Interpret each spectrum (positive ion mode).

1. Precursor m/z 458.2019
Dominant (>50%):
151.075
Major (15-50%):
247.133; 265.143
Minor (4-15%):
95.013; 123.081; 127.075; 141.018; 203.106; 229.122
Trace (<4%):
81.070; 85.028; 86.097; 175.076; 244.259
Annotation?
Ion C21H32NO10+, likely [M+NH4]+ of C21H28O10; structure open. Likely class: Organooxygen compounds. Estimated probability 0.98. RT 278 s.
Possible structures for C21H28O10 [M+NH4]+ (probability): 0.45 gamma-CEHC glucuronide, Cc1c(OC2OC(C(=O)O)C(O)C(O)C2O)cc2c(c1C)OC(C)(CCC(=O)O)CC2; 0.55 something else
Annotated peaks: 265.143: C15H21O4+; 247.133: C15H19O3+; 229.122: C15H17O2+; 203.106: C13H15O2+; 151.075: C9H11O2+; 141.018: C6H5O4+; 127.075: C7H11O2+; 123.081: C8H11O+; 95.013: C5H3O2+

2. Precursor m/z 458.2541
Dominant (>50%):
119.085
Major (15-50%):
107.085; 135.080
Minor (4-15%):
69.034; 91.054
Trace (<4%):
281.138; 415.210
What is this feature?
Formula C25H33N5O2 ([M+Na]+), rings plus double bonds: 12. No structure assigned. RT 401 s.
Annotated peaks: 135.080: C9H11O+; 119.085: C9H11+; 107.085: C8H11+; 91.054: C7H7+; 69.034: C4H5O+

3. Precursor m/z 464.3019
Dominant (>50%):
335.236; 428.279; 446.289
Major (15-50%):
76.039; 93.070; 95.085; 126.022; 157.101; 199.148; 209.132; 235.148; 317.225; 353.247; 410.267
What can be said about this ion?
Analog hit: glycocholic acid | CC(CCC(=O)NCC(=O)O)C1CCC2C3C(O)CC4CC(O)CCC4(C)C3CC(O)C12C | [M+H]+ | delta -2.0157 | -H2. That gives C26H41NO6 ([M+H]+). Reads as two fewer hydrogens (one more ring or double bond). Treat the relationship as a lead only. RT 323 s.
Annotated peaks: 446.289: C26H40NO5+ (loss of H2O); 428.279: C26H38NO4+ (loss of 2 H2O); 410.267: C26H36NO3+ (loss of 3 H2O); 335.236: C24H31O+; 209.132: C16H17+; 199.148: C15H19+; 157.101: C12H13+; 95.085: C7H11+; 93.070: C7H9+; 76.039: C2H6NO2+

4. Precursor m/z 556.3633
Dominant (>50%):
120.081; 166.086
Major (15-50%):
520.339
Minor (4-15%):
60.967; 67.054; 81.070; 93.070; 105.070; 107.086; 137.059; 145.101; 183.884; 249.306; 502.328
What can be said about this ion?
Ion C33H50NO6+, likely [M+H]+ of C33H49NO6; structure open. Estimated probability 0.95. RT 366 s.
Annotated peaks: 166.086: C9H12NO2+; 145.101: C11H13+; 137.059: C8H9O2+; 120.081: C8H10N+; 107.086: C8H11+; 105.070: C8H9+; 93.070: C7H9+; 81.070: C6H9+; 67.054: C5H7+

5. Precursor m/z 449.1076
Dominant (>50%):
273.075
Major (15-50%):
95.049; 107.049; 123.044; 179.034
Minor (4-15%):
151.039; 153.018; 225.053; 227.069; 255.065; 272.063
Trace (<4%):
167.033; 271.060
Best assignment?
Composition C21H21O11+; not identified further. Estimated probability 0.99. RT 251 s.
Annotated peaks: 273.075: C15H13O5+; 255.065: C15H11O4+; 227.069: C14H11O3+; 179.034: C9H7O4+; 153.018: C7H5O4+; 151.039: C8H7O3+; 123.044: C7H7O2+; 107.049: C7H7O+; 95.049: C6H7O+

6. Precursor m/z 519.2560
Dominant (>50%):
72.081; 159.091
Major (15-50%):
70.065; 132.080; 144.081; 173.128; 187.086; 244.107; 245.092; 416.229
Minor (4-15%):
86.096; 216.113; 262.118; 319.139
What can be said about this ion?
Ion C24H35N6O7+, likely [M+H]+ of C24H34N6O7; structure open. Likely class: Polypeptides. Estimated probability 1.00. RT 221 s.
Annotated peaks: 416.229: C21H30N5O4+; 319.139: C15H19N4O4+; 262.118: C13H16N3O3+; 245.092: C13H13N2O3+; 244.107: C13H14N3O2+; 216.113: C12H14N3O+; 187.086: C11H11N2O+; 173.128: C8H17N2O2+; 159.091: C10H11N2+; 144.081: C10H10N+; 132.080: C9H10N+; 86.096: C5H12N+; 72.081: C4H10N+; 70.065: C4H8N+

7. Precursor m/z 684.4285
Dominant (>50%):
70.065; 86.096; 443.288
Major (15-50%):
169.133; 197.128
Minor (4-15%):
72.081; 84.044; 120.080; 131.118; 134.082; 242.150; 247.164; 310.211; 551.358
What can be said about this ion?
Ion C32H58N7O9+, likely [M+H]+ of C32H57N7O9; structure open. Estimated probability 0.97. RT 261 s.
Annotated peaks: 310.211: C14H26N6O2+•; 242.150: C11H20N3O3+; 197.128: C10H17N2O2+; 169.133: C9H17N2O+; 134.082: C5H12NO3+; 131.118: C6H15N2O+; 120.080: C8H10N+; 86.096: C5H12N+; 84.044: C4H6NO+; 72.081: C4H10N+; 70.065: C4H8N+

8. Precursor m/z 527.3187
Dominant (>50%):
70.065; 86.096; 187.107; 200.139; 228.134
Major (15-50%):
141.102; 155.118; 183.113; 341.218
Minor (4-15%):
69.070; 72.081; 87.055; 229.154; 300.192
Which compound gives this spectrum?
Ion C24H43N6O7+, likely [M+H]+ of C24H42N6O7; structure open. Likely class: Polypeptides. Estimated probability 0.93. RT 242 s.
Annotated peaks: 341.218: C16H29N4O4+; 300.192: C14H26N3O4+; 229.154: C11H21N2O3+; 228.134: C10H18N3O3+; 200.139: C9H18N3O2+; 187.107: C8H15N2O3+; 183.113: C9H15N2O2+; 155.118: C8H15N2O+; 141.102: C7H13N2O+; 87.055: C3H7N2O+; 86.096: C5H12N+; 72.081: C4H10N+; 70.065: C4H8N+; 69.070: C5H9+

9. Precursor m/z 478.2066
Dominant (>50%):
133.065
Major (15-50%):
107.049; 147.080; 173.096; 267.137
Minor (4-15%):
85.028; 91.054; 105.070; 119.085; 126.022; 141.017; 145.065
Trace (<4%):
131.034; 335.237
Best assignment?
Ion C24H32NO9+, likely [M+NH4]+ of C24H28O9; structure open. Estimated probability 0.96. RT 287 s.
Annotated peaks: 267.137: C18H19O2+; 173.096: C12H13O+; 147.080: C10H11O+; 145.065: C10H9O+; 141.017: C6H5O4+; 133.065: C9H9O+; 119.085: C9H11+; 107.049: C7H7O+; 105.070: C8H9+; 91.054: C7H7+; 85.028: C4H5O2+

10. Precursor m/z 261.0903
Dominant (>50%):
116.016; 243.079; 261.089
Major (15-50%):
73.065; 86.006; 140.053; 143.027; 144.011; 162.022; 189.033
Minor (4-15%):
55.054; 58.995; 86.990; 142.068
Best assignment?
Ion C10H17N2O4S+, likely [M+H]+ of C10H16N2O4S; structure open. Likely class: Carboxylic acids and derivatives. Estimated probability 0.78. RT 226 s.
Annotated peaks: 261.089: precursor; 243.079: C10H15N2O3S+ (loss of H2O); 189.033: C6H9N2O3S+ (loss of C4H8O); 162.022: C5H8NO3S+ (loss of C5H9NO); 144.011: C5H6NO2S+; 143.027: C5H7N2OS+; 142.068: C7H12NS+; 140.053: C7H10NS+; 116.016: C4H6NOS+; 86.990: C3H3OS+; 86.006: C3H4NS+; 73.065: C4H9O+; 58.995: C2H3S+; 55.054: C4H7+

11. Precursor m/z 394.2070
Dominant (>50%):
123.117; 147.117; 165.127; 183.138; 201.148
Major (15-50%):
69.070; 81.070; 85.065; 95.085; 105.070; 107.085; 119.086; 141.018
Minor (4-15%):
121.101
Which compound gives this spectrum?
Ion C17H32NO9+, likely [M+NH4]+ of C17H28O9; structure open. Estimated probability 0.98. RT 282 s.
Annotated peaks: 201.148: C11H21O3+; 183.138: C11H19O2+; 165.127: C11H17O+; 147.117: C11H15+; 141.018: C6H5O4+; 123.117: C9H15+; 121.101: C9H13+; 119.086: C9H11+; 107.085: C8H11+; 105.070: C8H9+; 95.085: C7H11+; 85.065: C5H9O+; 81.070: C6H9+; 69.070: C5H9+

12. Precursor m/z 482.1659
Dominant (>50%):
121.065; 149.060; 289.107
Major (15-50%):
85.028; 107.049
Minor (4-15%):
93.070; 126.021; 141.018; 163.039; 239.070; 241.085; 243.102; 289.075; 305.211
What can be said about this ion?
Ion C22H28NO11+, likely [M+NH4]+ of C22H24O11; structure open. Estimated probability 0.97. RT 290 s.
Annotated peaks: 289.107: C16H17O5+; 243.102: C15H15O3+; 241.085: C15H13O3+; 239.070: C15H11O3+; 163.039: C9H7O3+; 149.060: C9H9O2+; 141.018: C6H5O4+; 121.065: C8H9O+; 107.049: C7H7O+; 93.070: C7H9+; 85.028: C4H5O2+

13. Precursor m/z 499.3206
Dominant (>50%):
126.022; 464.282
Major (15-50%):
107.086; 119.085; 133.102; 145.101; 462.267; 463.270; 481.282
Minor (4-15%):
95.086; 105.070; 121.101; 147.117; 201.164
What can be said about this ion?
Ion formula probably C26H47N2O5S+. Estimated probability 0.65. RT 378 s.
Possible structures (probability): 0.09 CC(CCC(=O)NCCS(=O)(=O)O)C1CCC2C3CC=C4CC(O)CCC4(C)C3CCC12C as [M+NH4]+; 0.03 CC(CCC(=O)NCCS(=O)(=O)O)C1CCC2C3C(O)CC4CC=CCC4(C)C3CCC12C as [M+NH4]+ (in silico); 0.03 CC(CCC(=O)NCCS(=O)(=O)O)C1CCC2C3C(O)CC4CC(N)CCC4(C)C3CCC12C as [M+H]+; 0.85 something else
Annotated peaks: 464.282: C26H42NO4S+ (loss of H2O + NH3); 201.164: C15H21+; 147.117: C11H15+; 145.101: C11H13+; 133.102: C10H13+; 126.022: C2H8NO3S+; 121.101: C9H13+; 119.085: C9H11+; 107.086: C8H11+; 105.070: C8H9+; 95.086: C7H11+

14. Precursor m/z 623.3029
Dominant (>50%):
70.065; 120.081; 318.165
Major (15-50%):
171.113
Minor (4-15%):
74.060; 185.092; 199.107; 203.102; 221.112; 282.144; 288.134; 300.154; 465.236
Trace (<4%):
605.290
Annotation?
Ion C28H43N6O10+, likely [M+H]+ of C28H42N6O10; structure open. Likely class: Polypeptides. Estimated probability 0.98. RT 220 s.
Annotated peaks: 318.165: C13H24N3O6+; 300.154: C13H22N3O5+; 288.134: C15H18N3O3+; 221.112: C8H17N2O5+; 203.102: C8H15N2O4+; 199.107: C9H15N2O3+; 185.092: C8H13N2O3+; 171.113: C8H15N2O2+; 120.081: C8H10N+; 74.060: C3H8NO+; 70.065: C4H8N+

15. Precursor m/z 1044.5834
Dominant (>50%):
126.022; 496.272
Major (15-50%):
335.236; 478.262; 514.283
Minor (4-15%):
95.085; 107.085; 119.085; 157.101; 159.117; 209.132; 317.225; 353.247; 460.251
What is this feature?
Ion C52H90N3O14S2+, likely [2M+NH4]+ of C26H43NO7S; structure open. Likely class: Steroids and steroid derivatives. Another ion of the same compound would help confirm this. Estimated probability 0.90. RT 319 s.
Annotated peaks: 514.283: C26H44NO7S+; 496.272: C26H42NO6S+; 478.262: C26H40NO5S+; 159.117: C12H15+; 157.101: C12H13+; 126.022: C2H8NO3S+; 119.085: C9H11+; 107.085: C8H11+; 95.085: C7H11+

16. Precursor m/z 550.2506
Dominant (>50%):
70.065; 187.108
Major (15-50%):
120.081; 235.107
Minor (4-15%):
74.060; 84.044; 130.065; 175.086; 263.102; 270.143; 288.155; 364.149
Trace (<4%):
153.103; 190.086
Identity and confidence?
Ion C25H36N5O9+, likely [M+H]+ of C25H35N5O9; structure open. Likely class: Polypeptides. Estimated probability 0.91. RT 217 s.
Possible structures for C25H35N5O9 [M+H]+ (probability): 0.19 CC(NC(=O)C1CCCN1C(=O)C(NC(=O)C(Cc1ccccc1)NC(=O)C(N)CC(=O)O)C(C)O)C(=O)O (in silico); 0.81 something else
Annotated peaks: 364.149: C17H22N3O6+; 288.155: C12H22N3O5+; 263.102: C13H15N2O4+; 235.107: C12H15N2O3+; 187.108: C8H15N2O3+; 175.086: C10H11N2O+; 130.065: C9H8N+; 120.081: C8H10N+; 84.044: C4H6NO+; 74.060: C3H8NO+; 70.065: C4H8N+

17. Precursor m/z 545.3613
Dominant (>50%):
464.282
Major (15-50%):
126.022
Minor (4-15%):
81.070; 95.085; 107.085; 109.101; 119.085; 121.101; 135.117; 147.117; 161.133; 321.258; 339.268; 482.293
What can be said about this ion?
Composition C28H53N2O6S+; not identified further. Likely class: Steroids and steroid derivatives. Estimated probability 0.93. RT 384 s.
Annotated peaks: 482.293: C26H44NO5S+ (loss of C2H9NO); 464.282: C26H42NO4S+ (loss of C2H11NO2); 161.133: C12H17+; 147.117: C11H15+; 135.117: C10H15+; 126.022: C2H8NO3S+; 121.101: C9H13+; 119.085: C9H11+; 109.101: C8H13+; 107.085: C8H11+; 95.085: C7H11+; 81.070: C6H9+

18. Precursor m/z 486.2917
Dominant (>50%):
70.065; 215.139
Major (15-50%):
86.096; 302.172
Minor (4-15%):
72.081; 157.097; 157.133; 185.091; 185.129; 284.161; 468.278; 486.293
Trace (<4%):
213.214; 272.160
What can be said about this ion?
Ion C22H40N5O7+, likely [M+H]+ of C22H39N5O7; structure open. Likely class: Polypeptides. Estimated probability 0.98. RT 224 s.
Possible structures for C22H39N5O7 [M+H]+ (probability): 0.06 CC(C)CC(NC(=O)C(C)N)C(=O)NC(CO)C(=O)N1CCCC1C(=O)NC(C(=O)O)C(C)C (in silico); 0.06 CC(C)CC(N)C(=O)NC(C)C(=O)NC(CO)C(=O)N1CCCC1C(=O)NC(C(=O)O)C(C)C (in silico); 0.88 something else
Annotated peaks: 486.293: precursor; 284.161: C13H22N3O4+; 215.139: C10H19N2O3+; 185.129: C9H17N2O2+; 185.091: C8H13N2O3+; 157.133: C8H17N2O+; 157.097: C7H13N2O2+; 86.096: C5H12N+; 72.081: C4H10N+; 70.065: C4H8N+

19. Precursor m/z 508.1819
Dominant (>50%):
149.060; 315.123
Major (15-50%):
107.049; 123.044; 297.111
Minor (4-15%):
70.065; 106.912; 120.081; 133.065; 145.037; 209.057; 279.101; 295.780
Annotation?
Ion C24H30NO11+, likely [M+NH4]+ of C24H26O11; structure open. Estimated probability 0.97. RT 251 s.
Annotated peaks: 315.123: C18H19O5+; 297.111: C18H17O4+; 279.101: C18H15O3+; 149.060: C9H9O2+; 133.065: C9H9O+; 123.044: C7H7O2+; 107.049: C7H7O+

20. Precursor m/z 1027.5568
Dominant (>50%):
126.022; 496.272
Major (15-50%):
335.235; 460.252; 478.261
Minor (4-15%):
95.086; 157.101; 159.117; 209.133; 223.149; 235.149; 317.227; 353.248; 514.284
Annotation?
Composition C52H87N2O14S2+; not identified further. Likely class: Steroids and steroid derivatives. Estimated probability 0.97. RT 320 s.
Annotated peaks: 496.272: C26H42NO6S+; 460.252: C26H38NO4S+; 335.235: C16H35N2O3S+; 317.227: C24H29+; 235.149: C18H19+; 209.133: C16H17+; 159.117: C12H15+; 157.101: C12H13+; 126.022: C2H8NO3S+; 95.086: C7H11+

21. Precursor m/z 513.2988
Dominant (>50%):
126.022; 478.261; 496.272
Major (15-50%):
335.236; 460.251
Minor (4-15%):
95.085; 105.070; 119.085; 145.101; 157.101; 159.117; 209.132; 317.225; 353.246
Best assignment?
Level 3: related to the [M+NH4]+ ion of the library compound, CC(CCC(=O)O)C1CCC2C3C(O)CC4CC(NCCS(=O)(=O)O)CCC4(C)C3CCC12C, with -H4 (-4.0313 Da). Formula C26H41NO6S, [M+NH4]+. The link is tentative. RT 313 s.
Annotated peaks: 496.272: C26H42NO6S+ (loss of NH3); 478.261: C26H40NO5S+ (loss of H2O + NH3); 460.251: C26H38NO4S+ (loss of 2 H2O + NH3); 159.117: C12H15+; 157.101: C12H13+; 145.101: C11H13+; 126.022: C2H8NO3S+; 119.085: C9H11+; 105.070: C8H9+; 95.085: C7H11+

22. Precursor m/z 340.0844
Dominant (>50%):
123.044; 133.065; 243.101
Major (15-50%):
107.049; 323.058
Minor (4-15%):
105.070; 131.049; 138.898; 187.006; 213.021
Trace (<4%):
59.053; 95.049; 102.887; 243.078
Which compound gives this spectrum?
Ion C15H18NO6S+, likely [M+NH4]+ of C15H14O6S; structure open. Estimated probability 0.96. RT 287 s.
Possible structures for C15H14O6S [M+NH4]+ (probability): 0.24 O=S(=O)(O)Oc1ccc(C2COc3cc(O)ccc3C2)cc1; 0.03 O=S(=O)(O)Oc1cccc(C2COc3cc(O)ccc3C2)c1 (in silico); 0.03 O=S(=O)(O)Oc1ccc2c(c1)OCC(c1ccc(O)cc1)C2 (in silico); 0.70 something else
Annotated peaks: 323.058: C15H15O6S+ (loss of NH3); 243.101: C15H15O3+ (loss of H3NO3S); 213.021: C9H9O4S+; 187.006: C7H7O4S+; 133.065: C9H9O+; 131.049: C9H7O+; 123.044: C7H7O2+; 107.049: C7H7O+; 105.070: C8H9+

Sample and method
Sample origin: Mus musculus
Instrument: Q Exactive
Preparation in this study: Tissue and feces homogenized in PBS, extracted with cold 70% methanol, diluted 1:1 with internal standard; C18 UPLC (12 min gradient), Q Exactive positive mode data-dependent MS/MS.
Extract: 70% methanol
Material: gallbladder
Genotype: wild type
Project: BAAT knockout mouse metabolome
